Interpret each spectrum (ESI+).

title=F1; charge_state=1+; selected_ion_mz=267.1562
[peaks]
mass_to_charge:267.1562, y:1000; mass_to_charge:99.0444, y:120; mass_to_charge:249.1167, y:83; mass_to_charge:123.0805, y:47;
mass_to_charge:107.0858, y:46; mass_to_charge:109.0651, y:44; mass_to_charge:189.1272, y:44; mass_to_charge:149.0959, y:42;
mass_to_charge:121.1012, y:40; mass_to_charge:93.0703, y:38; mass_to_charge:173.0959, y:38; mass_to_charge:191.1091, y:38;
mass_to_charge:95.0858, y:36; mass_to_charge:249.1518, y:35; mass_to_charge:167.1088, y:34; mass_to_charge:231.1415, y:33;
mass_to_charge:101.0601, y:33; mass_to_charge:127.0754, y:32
Likely formula C13H24O4 ([M+Na]+, ion C13H24NaO4+). Another ion of the same compound would help confirm this. Estimated probability 0.90. Retention 151 s.

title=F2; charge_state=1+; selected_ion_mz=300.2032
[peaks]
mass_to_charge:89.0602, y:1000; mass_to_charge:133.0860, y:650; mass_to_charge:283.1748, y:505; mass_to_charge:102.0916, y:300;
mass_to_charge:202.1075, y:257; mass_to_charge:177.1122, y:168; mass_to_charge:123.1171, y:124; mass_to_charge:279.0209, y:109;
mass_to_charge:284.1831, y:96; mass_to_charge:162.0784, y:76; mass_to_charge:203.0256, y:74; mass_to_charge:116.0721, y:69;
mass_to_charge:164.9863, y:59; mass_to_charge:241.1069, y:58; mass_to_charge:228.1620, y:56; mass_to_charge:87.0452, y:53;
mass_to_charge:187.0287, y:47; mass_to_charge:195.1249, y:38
Fragment formulas: 283.1748 C12H27O7+, 202.1075 C9H16NO4+, 133.0860 C6H13O3+, 89.0602 C4H9O2+. Ion formula C12H30NO7+; adduct and structure open. Likely class: Organooxygen compounds. Estimated probability 1.00. Retention 42 s.

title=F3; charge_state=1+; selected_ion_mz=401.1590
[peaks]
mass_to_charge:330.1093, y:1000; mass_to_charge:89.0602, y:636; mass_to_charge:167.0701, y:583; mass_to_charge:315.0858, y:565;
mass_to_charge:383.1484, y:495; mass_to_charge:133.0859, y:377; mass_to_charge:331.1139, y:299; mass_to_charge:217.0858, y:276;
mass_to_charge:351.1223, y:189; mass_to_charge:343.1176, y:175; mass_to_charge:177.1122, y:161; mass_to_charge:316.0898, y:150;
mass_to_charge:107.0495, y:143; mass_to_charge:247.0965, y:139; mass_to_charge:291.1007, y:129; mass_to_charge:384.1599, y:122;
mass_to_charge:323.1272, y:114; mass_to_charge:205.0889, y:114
Fragment formulas: 167.0701 C9H11O3+, 89.0602 C4H9O2+. Tentative composition C22H25O7+. Estimated probability 0.78. Retention 168 s.
Chance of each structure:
  0.22 syringaresinol, COc1cc(C2OCC3C(c4cc(OC)c(O)c(OC)c4)OCC23)cc(OC)c1O as [M+H-H2O]+
  0.04 C=C1C(=C)C(c2cc(OC)c(O)c(OC)c2)OC1c1cc(OC)c(O)c(OC)c1 as [M+H]+
  0.74 not listed

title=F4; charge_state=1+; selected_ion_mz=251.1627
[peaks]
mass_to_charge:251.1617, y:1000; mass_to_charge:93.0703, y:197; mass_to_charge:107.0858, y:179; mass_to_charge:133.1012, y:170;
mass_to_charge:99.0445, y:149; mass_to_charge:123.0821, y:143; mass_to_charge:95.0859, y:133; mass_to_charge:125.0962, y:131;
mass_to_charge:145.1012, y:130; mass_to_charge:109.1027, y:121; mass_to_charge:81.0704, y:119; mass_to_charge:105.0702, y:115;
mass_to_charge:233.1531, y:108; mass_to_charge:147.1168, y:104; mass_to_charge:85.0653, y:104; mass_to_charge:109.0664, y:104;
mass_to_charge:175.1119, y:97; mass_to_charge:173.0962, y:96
Not annotated. Retention 211 s.

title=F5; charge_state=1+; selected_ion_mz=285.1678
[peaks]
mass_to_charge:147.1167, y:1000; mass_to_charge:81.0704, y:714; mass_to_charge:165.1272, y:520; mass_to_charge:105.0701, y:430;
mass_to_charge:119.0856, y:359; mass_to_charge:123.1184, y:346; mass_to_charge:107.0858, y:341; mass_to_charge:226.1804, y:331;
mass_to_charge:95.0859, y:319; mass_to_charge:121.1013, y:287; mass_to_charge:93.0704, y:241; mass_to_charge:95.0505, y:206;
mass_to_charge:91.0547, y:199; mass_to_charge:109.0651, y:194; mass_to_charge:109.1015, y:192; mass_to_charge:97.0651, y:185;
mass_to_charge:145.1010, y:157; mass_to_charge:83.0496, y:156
Fragment formulas: 165.1272 C11H17O+, 147.1167 C11H15+, 105.0701 C8H9+, 81.0704 C6H9+. Likely formula C15H24O5 ([M+H]+, ion C15H25O5+). Estimated probability 0.94. Retention 213 s.

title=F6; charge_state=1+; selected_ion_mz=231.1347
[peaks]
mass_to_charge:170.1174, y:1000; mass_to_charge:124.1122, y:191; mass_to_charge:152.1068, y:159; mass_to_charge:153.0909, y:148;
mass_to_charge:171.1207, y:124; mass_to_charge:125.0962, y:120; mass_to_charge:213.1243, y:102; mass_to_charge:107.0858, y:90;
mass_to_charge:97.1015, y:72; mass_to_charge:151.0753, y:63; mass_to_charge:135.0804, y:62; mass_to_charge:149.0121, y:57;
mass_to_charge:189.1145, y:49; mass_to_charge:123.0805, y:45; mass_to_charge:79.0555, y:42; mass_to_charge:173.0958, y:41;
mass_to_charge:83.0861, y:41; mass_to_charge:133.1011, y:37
Peaks explained: 170.1174 C9H16NO2+, 152.1068 C9H14NO+, 124.1122 C8H14N+. Likely formula C10H18N2O4 ([M+H]+, ion C10H19N2O4+). Likely class: Fatty Acyls. Estimated probability 0.95. Retention 161 s.
Chance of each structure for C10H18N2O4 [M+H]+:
  0.22 NC(=O)NC(=O)CCCCCCCC(=O)O (in silico)
  0.78 not listed

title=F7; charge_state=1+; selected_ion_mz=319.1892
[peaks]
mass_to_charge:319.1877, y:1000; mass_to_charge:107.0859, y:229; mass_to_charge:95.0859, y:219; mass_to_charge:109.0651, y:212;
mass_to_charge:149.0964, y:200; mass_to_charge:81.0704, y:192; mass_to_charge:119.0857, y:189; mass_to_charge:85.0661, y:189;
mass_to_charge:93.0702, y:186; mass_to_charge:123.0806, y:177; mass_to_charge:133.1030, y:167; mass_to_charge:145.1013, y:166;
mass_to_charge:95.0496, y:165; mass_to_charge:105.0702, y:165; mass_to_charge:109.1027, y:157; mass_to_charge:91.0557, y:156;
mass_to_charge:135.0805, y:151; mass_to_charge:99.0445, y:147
Main product ions: 149.0964 C10H13O+, 119.0857 C9H11+, 109.0651 C7H9O+, 107.0859 C8H11+, 95.0859 C7H11+, 81.0704 C6H9+. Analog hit: FA 18:4;O | [M+H-H2O]+ | delta +43.9898 | +CO2. That gives C19H27O4+. The link is tentative. Retention 222 s.

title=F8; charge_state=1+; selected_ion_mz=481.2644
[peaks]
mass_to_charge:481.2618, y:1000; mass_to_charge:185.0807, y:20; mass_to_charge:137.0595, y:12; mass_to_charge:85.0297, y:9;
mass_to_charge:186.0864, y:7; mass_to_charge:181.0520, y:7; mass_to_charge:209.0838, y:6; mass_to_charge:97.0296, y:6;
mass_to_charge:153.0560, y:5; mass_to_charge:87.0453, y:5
No annotation. Retention 117 s.

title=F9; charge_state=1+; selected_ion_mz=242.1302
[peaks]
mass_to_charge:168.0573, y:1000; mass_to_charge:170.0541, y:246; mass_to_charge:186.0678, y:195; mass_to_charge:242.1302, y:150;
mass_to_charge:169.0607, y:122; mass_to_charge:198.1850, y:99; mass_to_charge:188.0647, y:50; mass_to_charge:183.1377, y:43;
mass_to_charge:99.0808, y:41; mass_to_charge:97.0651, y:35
Fragment formulas: 186.0678 C9H13ClNO+, 168.0573 C9H11ClN+, 99.0808 C6H11O+. C13H20ClNO, seen as [M+H]+; assigned to threo-Dihydrobupropion, CC(NC(C)(C)C)C(O)c1cccc(Cl)c1. Estimated probability 0.94. Retention 170 s.
Chance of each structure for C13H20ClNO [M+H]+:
  0.94 threo-Dihydrobupropion, CC(NC(C)(C)C)C(O)c1cccc(Cl)c1
  0.06 not listed

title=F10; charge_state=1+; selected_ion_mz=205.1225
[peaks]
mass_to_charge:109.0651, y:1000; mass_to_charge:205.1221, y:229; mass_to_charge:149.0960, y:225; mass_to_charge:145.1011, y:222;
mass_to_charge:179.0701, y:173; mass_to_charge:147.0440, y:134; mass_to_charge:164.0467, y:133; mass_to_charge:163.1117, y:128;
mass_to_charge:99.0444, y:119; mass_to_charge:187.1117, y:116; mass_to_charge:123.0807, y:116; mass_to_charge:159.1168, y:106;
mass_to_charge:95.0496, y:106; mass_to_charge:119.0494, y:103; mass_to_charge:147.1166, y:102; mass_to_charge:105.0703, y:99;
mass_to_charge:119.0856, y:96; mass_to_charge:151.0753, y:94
Assigned ions: 163.1117 C11H15O+, 149.0960 C10H13O+, 147.0440 C9H7O2+, 145.1011 C11H13+, 109.0651 C7H9O+, 99.0444 C5H7O2+. Ion formula C13H17O2+; adduct and structure open. Estimated probability 1.00. Retention 211 s.

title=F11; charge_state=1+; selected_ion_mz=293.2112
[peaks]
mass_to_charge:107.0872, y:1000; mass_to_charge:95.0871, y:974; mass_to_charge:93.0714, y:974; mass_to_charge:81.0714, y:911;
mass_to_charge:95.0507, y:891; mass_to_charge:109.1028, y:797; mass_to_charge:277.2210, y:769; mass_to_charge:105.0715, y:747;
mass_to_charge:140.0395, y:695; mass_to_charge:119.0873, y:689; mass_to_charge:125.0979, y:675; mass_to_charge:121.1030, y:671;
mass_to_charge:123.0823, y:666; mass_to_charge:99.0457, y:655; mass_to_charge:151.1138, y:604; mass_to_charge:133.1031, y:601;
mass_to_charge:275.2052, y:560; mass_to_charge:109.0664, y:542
Not annotated. Retention 234 s.

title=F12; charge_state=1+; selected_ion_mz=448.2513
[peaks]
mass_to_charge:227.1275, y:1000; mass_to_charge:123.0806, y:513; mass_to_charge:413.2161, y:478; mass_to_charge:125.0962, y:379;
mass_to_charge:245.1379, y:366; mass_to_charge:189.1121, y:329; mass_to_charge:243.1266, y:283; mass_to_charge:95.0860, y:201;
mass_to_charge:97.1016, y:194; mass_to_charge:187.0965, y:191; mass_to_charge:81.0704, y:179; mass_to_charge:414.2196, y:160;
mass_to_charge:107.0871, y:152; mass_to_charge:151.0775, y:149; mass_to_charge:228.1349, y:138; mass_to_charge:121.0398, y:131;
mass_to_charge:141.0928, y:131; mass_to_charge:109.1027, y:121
Assigned ions: 413.2161 C21H33O8+, 227.1275 C12H19O4+. Ion formula C21H38NO9+; adduct and structure open. Estimated probability 0.96. Retention 227 s.

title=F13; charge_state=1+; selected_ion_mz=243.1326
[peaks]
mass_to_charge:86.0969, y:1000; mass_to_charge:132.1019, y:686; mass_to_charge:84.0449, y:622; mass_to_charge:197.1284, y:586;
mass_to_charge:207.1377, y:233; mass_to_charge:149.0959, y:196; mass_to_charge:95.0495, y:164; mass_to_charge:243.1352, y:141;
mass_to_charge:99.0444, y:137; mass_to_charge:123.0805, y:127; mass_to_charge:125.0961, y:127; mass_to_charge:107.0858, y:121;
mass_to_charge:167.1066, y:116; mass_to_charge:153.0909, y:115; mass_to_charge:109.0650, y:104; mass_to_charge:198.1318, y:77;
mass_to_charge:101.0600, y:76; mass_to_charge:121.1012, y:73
Fragment formulas: 132.1019 C6H14NO2+, 86.0969 C5H12N+, 84.0449 C4H6NO+. Likely formula C11H18N2O4 ([M+H]+, ion C11H19N2O4+). Estimated probability 0.92. Retention 124 s.
Chance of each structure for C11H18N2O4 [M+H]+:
  0.13 Pyroglutamylleucine, CC(C)CC(NC(=O)C1CCC(=O)N1)C(=O)O
  0.03 CC(C)CC1NC(=O)C(CCC(=O)O)NC1=O
  0.84 not listed

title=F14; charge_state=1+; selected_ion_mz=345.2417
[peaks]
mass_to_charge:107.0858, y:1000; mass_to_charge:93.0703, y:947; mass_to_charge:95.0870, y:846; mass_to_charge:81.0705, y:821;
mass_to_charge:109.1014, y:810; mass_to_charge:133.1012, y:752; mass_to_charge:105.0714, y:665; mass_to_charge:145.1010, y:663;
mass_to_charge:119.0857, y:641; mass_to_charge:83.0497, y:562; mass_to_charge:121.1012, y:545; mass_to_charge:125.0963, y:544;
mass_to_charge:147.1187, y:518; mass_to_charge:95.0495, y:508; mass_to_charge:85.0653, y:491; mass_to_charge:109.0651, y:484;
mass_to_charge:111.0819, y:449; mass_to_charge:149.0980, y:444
Assigned ions: 107.0858 C8H11+, 93.0703 C7H9+. Ion formula C22H33O3+; adduct and structure open. Estimated probability 1.00. Retention 231 s.

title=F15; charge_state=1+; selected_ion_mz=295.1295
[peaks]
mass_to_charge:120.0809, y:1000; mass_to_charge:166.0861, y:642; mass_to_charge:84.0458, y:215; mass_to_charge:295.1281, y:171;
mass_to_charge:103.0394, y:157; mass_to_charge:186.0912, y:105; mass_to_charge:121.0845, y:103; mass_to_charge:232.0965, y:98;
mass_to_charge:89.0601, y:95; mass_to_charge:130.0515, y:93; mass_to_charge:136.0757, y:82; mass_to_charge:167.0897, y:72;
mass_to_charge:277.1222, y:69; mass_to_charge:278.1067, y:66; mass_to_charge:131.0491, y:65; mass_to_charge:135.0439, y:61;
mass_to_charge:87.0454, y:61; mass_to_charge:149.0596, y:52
Fragment formulas: 232.0965 C13H14NO3+, 186.0912 C12H12NO+, 166.0861 C9H12NO2+, 149.0596 C9H9O2+, 131.0491 C9H7O+, 120.0809 C8H10N+. [M+H]+ of C14H18N2O5. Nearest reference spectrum Glutamylphenylalanine, NC(CCC(=O)NC(Cc1ccccc1)C(=O)O)C(=O)O; the fit is partial, so an isomer is as likely. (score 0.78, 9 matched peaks). Retention 103 s.

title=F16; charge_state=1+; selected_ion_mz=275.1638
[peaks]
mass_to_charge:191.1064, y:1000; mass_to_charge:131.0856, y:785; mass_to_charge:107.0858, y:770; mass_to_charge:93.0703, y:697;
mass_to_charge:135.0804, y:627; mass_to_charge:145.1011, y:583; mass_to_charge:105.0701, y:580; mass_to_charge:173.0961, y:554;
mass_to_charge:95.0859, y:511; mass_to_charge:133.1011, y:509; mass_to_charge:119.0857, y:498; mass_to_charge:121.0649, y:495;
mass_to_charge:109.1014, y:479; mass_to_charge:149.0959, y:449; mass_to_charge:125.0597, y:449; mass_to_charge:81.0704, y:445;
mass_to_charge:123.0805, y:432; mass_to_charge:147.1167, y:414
Unknown. Retention 233 s.

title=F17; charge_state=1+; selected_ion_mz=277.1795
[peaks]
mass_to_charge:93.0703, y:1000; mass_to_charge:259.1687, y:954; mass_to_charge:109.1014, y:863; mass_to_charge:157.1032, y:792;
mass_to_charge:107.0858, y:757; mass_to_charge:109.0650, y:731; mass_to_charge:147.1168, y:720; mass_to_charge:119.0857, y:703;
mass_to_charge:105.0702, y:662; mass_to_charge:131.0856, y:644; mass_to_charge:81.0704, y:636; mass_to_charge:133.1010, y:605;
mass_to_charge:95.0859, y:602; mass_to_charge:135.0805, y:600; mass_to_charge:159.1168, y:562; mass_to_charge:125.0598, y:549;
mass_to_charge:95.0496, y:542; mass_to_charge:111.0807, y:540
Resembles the [M+H-H2O]+ spectrum of FA 18:4+1O (CCC=CCC1C(=O)C=CC1CCCCCCCC(=O)O, m/z 275.2006); the precursor differs by +O -CH2. Ion formula C17H25O3+. The link is tentative. Retention 171 s.

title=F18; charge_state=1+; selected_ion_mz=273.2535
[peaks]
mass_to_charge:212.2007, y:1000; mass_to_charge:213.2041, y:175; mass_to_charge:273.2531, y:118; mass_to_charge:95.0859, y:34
Ion formula C15H33N2O2+; adduct and structure open. Estimated probability 0.99. Retention 226 s.

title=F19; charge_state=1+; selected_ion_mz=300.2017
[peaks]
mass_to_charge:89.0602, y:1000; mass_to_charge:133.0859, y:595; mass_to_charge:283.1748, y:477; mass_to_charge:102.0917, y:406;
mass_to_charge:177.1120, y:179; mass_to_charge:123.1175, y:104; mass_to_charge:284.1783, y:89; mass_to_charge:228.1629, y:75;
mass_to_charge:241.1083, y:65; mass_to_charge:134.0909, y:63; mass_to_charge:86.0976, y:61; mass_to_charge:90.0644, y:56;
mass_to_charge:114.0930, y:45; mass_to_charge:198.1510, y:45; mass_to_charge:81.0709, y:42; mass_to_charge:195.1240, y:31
Main product ions: 283.1748 C12H27O7+, 133.0859 C6H13O3+, 89.0602 C4H9O2+. Ion formula C12H30NO7+; adduct and structure open. Likely class: Organooxygen compounds. Estimated probability 1.00. Retention 70 s.

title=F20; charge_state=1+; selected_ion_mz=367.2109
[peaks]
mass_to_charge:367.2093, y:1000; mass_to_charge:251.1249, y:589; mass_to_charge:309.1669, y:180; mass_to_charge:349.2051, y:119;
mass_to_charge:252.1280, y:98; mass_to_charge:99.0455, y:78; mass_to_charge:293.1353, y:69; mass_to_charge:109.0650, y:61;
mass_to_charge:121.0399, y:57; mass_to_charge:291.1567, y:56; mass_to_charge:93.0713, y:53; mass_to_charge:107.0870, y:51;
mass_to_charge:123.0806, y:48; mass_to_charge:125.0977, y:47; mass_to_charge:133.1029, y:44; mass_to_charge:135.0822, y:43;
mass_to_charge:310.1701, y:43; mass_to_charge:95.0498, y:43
Ion formula C18H32NaO6+; adduct and structure open. Another ion of the same compound would help confirm this. Estimated probability 0.91. Retention 180 s.

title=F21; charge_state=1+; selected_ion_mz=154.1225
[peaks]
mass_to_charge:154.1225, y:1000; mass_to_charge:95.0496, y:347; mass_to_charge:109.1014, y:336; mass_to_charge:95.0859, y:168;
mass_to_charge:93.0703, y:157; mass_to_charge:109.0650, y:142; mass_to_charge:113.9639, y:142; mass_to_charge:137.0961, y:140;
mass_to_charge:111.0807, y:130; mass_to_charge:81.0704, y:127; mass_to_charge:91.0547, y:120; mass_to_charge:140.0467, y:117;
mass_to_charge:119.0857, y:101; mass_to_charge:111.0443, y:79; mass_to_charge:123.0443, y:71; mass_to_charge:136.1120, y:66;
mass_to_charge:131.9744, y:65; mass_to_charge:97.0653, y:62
Fragment formulas: 109.1014 C8H13+, 95.0496 C6H7O+. Ion formula C9H16NO+; adduct and structure open. Estimated probability 0.96. Retention 137 s.

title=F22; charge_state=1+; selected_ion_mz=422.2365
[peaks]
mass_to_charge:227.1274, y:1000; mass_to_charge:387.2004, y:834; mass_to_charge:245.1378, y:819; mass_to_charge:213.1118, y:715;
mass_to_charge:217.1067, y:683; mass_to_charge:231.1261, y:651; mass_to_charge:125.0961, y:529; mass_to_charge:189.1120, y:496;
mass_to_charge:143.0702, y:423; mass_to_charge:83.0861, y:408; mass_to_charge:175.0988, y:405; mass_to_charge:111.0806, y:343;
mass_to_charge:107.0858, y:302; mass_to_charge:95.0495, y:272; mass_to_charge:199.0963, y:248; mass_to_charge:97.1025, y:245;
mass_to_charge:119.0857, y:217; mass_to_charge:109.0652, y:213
Peaks explained: 387.2004 C19H31O8+, 245.1378 C12H21O5+, 227.1274 C12H19O4+. Ion formula C19H36NO9+; adduct and structure open. Estimated probability 1.00. Retention 212 s.

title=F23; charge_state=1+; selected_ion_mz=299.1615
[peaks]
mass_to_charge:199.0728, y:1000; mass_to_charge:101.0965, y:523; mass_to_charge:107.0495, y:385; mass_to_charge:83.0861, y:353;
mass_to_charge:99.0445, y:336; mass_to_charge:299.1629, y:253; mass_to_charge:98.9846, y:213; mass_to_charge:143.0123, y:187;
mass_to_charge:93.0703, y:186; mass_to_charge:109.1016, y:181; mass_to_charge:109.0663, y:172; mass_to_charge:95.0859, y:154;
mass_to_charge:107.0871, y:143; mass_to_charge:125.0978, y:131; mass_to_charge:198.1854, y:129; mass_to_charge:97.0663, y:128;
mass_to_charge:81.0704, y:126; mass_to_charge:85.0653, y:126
Ion formula C17H24NaO3+; adduct and structure open. Another ion of the same compound would help confirm this. Estimated probability 0.97. Retention 198 s.

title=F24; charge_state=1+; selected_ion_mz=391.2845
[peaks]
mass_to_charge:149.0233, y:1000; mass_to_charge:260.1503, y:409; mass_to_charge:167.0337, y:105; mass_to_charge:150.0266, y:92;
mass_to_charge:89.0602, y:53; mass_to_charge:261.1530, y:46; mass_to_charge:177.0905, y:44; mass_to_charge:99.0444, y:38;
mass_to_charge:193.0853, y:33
Fragment formulas: 177.0905 C11H13O2+, 167.0337 C8H7O4+, 149.0233 C8H5O3+. Likely formula C24H38O4 ([M+H]+, ion C24H39O4+). Estimated probability 0.91. Retention 151 s.
Chance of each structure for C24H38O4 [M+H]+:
  0.05 bis[(2E)-3,7-dimethylocta-2,6-dienyl] butanedioate, CC(C)=CCCC(C)=CCOC(=O)CCC(=O)OCC=C(C)CCC=C(C)C
  0.04 CC(=O)OCC=C(C)CCC=C(C)CCC=C(CCC=C(C)C)COC(C)=O
  0.03 CC(=O)OCC=C(C)CCC=C(C)CC(C=C(C)CCC=C(C)C)OC(C)=O
  0.88 not listed

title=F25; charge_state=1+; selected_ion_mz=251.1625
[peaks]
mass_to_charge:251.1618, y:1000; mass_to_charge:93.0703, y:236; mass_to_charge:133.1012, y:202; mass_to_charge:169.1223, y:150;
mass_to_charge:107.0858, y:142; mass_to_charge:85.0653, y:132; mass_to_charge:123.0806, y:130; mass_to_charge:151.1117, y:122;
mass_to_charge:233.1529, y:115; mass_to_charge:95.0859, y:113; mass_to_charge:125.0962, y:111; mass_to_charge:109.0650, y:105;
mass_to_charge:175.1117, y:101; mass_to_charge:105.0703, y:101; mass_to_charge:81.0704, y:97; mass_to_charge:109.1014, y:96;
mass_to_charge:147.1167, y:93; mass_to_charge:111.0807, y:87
Peaks explained: 133.1012 C10H13+, 107.0858 C8H11+, 93.0703 C7H9+. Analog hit: 5-hydroxyculmorin | CC1(C)C(O)CCC2(C)C3C(O)CC2(C)C(O)C31 | [M+H-H2O]+ | delta +13.9793 | +O -H2. That gives C15H23O3+. Treat the relationship as a lead only. Retention 217 s.

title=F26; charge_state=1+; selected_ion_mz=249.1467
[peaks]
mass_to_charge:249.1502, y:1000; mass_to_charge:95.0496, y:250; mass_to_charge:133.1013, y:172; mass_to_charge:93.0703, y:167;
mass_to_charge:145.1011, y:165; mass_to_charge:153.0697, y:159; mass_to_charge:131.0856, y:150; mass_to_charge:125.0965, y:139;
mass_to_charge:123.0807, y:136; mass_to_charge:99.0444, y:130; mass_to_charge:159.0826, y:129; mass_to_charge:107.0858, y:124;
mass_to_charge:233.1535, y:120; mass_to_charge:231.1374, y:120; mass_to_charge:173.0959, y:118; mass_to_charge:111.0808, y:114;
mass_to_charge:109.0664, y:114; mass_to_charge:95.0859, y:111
Fragment formulas: 133.1013 C10H13+, 95.0496 C6H7O+. Ion formula C15H21O3+; adduct and structure open. Estimated probability 1.00. Retention 168 s.

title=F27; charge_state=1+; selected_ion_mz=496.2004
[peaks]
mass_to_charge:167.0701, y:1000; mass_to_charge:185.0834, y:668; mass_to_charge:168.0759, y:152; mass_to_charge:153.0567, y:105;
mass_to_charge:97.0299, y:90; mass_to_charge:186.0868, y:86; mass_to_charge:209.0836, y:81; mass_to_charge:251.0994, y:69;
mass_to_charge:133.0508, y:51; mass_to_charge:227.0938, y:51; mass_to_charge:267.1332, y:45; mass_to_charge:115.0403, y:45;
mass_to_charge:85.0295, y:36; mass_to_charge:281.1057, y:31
Ion formula C20H34NO13+; adduct and structure open. Estimated probability 1.00. Retention 61 s.

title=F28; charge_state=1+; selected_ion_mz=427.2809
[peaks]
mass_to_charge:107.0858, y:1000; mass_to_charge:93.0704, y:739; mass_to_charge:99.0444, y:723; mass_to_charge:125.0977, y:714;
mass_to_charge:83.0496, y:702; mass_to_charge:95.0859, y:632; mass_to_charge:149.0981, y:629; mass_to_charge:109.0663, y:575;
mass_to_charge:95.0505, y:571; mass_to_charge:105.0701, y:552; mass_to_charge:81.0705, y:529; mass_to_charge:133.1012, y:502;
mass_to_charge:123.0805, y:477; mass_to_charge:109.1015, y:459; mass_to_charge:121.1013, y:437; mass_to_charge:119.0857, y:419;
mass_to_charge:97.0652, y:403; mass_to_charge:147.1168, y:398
Peaks explained: 107.0858 C8H11+, 99.0444 C5H7O2+, 93.0704 C7H9+. Best formula C25H40O4 as [M+Na]+; not identified further. Retention 224 s.

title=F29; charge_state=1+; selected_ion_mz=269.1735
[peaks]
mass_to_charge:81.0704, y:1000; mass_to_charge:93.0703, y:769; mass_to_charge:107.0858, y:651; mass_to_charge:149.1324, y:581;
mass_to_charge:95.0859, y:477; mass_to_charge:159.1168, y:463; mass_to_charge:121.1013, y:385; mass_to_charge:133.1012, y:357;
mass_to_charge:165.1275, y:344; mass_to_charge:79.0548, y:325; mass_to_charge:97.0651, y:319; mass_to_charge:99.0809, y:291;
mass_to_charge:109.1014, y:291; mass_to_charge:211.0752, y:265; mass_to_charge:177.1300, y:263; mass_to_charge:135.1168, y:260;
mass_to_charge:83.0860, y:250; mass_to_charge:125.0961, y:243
Main product ions: 159.1168 C12H15+, 149.1324 C11H17+, 107.0858 C8H11+, 95.0859 C7H11+, 93.0703 C7H9+, 81.0704 C6H9+. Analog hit: FA 18:2;O3 | [M+H-H2O]+ | delta -42.0470 | -C3H6. Ion formula C15H25O4+. The link is tentative. Retention 216 s.

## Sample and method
Listed for the study as a whole: Homo sapiens, environmental samples
Mass spectrometer: Orbitrap (Q-Exactive)
Study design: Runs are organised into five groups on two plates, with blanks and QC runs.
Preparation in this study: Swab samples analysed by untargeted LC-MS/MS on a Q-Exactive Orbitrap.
This injection: material: swab
